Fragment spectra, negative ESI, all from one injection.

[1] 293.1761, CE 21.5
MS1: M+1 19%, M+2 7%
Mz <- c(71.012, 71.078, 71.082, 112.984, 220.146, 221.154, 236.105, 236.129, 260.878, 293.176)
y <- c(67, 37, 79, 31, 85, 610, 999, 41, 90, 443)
label <- c(NA, NA, NA, NA, NA, "C14H21O2- (C3H4O2 lost)", "C13H16O4-•", NA, NA, "C17H25O4- precursor")
Annotation: Ion C17H25O4-, likely [M-H]- of C17H26O4; structure open. Confidence 0.99. RT = 25.6 min.
Candidates for C17H26O4 [M-H]-, with the chance of each: CC(C)(C)C1=CC(O)(CCC(=O)O)C=C(C(C)(C)C)C1=O (37%) | CCOC(=O)C1=CC(O)(C(C)(C)C)C(=O)C(C(C)(C)C)=C1 (4%) | (3,5-ditert-butyl-4-hydroxyphenyl) 3-hydroxypropanoate, CC(C)(C)c1cc(OC(=O)CCO)cc(C(C)(C)C)c1O (4%) | none of these (55%)

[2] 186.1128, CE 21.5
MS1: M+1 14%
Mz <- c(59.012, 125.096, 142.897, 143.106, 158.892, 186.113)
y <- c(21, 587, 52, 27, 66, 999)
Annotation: Unassigned. RT = 25.6 min

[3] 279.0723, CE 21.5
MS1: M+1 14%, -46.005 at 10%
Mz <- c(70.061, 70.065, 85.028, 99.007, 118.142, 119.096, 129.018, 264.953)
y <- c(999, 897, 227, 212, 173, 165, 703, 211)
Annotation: Unassigned. RT = 25.7 min

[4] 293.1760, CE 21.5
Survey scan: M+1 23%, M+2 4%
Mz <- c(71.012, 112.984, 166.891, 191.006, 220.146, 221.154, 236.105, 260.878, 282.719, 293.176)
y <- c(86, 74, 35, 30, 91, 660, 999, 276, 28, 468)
label <- c(NA, NA, NA, NA, NA, "C14H21O2- (C3H4O2 lost)", "C13H16O4-•", NA, NA, "C17H25O4- precursor")
Annotation: Ion C17H25O4-, likely [M-H]- of C17H26O4; structure open. Confidence 0.99. RT = 26.0 min.
Candidates for C17H26O4 [M-H]-, with the chance of each: CC(C)(C)C1=CC(O)(CCC(=O)O)C=C(C(C)(C)C)C1=O (37%) | CCOC(=O)C1=CC(O)(C(C)(C)C)C(=O)C(C(C)(C)C)=C1 (4%) | (3,5-ditert-butyl-4-hydroxyphenyl) 3-hydroxypropanoate, CC(C)(C)c1cc(OC(=O)CCO)cc(C(C)(C)C)c1O (4%) | none of these (55%)

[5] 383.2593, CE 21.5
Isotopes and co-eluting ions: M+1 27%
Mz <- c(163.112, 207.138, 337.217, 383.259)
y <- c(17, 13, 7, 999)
label <- c("C11H15O-", "C13H19O2-", "C23H29O2- (C2H6O lost)", "C25H35O3- precursor")
Annotation: Ion C25H35O3-, likely [M-H]- of C25H36O3; structure open. Confidence 0.99. RT = 25.7 min

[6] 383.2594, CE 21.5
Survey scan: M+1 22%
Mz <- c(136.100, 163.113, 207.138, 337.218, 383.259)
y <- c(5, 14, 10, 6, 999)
label <- c(NA, "C11H15O-", NA, "C23H29O2- (C2H6O lost)", "C25H35O3- precursor")
Annotation: Composition C25H35O3-; not identified further. Confidence 0.97. RT = 25.6 min.
Candidates for C25H36O3 [M-H]-, with the chance of each: CCOC(c1cc(C)cc(C(C)(C)C)c1O)c1cc(C)cc(C(C)(C)C)c1O (14%) | none of these (86%)

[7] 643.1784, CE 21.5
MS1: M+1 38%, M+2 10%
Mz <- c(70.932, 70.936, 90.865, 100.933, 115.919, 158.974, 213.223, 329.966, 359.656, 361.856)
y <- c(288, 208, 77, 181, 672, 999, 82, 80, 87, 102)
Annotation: Unassigned. RT = 25.8 min

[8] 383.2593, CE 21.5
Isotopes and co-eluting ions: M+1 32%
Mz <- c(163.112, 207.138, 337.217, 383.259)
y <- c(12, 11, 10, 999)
label <- c("C11H15O-", "C13H19O2-", "C23H29O2- (C2H6O lost)", "C25H35O3- precursor")
Annotation: Ion C25H35O3-, likely [M-H]- of C25H36O3; structure open. Likely class: Benzene and substituted derivatives. Confidence 0.99. RT = 25.9 min

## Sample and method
Organism: Solanum lycopersicum
Instrument: Thermo Q Exactive Plus Orbitrap
Study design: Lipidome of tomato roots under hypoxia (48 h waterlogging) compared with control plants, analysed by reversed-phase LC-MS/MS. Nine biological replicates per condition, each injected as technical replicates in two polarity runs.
Sample: extract: isopropanol/chloroform/methanol lipid extraction; method: C30 reversed phase, negative mode; treatment: hypoxia (48 h waterlogging); strain: Moneymaker; material: roots
Title: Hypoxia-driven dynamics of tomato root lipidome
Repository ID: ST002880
